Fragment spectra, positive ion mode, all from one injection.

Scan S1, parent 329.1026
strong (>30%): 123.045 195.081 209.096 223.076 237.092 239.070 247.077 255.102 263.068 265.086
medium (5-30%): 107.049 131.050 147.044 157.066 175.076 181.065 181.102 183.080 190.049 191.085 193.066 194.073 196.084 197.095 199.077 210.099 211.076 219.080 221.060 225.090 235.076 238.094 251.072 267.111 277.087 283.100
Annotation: Likely formula C18H16O6 ([M+H]+, ion C18H17O6+). (p = 0.89). tR 3.1 min.

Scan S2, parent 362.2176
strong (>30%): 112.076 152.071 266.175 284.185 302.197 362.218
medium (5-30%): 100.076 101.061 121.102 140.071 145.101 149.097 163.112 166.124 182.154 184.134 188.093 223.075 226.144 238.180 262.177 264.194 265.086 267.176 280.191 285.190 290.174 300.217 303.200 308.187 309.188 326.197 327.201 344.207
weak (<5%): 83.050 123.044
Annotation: Likely formula C17H31NO7 ([M+H]+, ion C17H32NO7+). (p = 0.98). tR 3.1 min.

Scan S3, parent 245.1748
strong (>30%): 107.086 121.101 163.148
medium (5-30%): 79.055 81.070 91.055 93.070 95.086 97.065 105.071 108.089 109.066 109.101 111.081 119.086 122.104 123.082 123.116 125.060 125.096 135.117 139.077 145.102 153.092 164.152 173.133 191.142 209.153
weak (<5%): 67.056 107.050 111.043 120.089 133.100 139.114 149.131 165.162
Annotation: Ion formula C13H25O4+; adduct and structure open. (p = 1.00). tR 3.3 min.

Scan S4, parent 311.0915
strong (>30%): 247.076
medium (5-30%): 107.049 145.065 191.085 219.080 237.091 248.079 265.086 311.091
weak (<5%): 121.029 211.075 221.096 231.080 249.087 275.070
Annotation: Ion formula C18H15O5+; adduct and structure open. (p = 1.00). tR 3.5 min.

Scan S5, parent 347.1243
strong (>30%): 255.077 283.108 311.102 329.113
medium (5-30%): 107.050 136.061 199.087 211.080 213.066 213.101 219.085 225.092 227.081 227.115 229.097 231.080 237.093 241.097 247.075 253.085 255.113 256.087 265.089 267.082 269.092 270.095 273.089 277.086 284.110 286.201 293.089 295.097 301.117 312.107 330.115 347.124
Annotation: Likely formula C17H18N2O6 ([M+H]+, ion C17H19N2O6+). (p = 0.92). tR 3.5 min.

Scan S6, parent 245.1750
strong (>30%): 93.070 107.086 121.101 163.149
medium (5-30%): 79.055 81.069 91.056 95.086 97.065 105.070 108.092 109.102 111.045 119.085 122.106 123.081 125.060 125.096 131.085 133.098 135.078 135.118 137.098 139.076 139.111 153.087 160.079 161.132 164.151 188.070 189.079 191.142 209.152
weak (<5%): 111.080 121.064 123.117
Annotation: Likely formula C13H24O4 ([M+H]+, ion C13H25O4+). Class: Prenol lipids. (p = 0.94). tR 3.3 min.

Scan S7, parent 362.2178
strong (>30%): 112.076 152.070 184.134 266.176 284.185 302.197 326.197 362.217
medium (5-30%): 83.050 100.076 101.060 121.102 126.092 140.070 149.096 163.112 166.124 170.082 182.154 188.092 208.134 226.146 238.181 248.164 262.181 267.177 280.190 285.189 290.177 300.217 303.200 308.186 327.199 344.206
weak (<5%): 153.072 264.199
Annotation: Likely formula C17H31NO7 ([M+H]+, ion C17H32NO7+). (p = 0.98). tR 3.1 min.

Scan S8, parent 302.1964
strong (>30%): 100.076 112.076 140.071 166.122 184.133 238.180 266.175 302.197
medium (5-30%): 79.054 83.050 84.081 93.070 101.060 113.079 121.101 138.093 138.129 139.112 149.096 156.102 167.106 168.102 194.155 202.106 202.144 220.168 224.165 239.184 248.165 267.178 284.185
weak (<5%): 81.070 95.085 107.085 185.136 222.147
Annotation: Ion formula C15H28NO5+; adduct and structure open. (p = 0.92). tR 3.0 min.

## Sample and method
Sample origin: Rhinoceros unicornis
Acquired on: maXis
Study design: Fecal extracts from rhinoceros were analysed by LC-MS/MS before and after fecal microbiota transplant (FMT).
Sample: method: maXis C18 UHPLC positive; material: feces; extract: methanol
Dataset: SD Zoo - Rhino FMT - Maxis
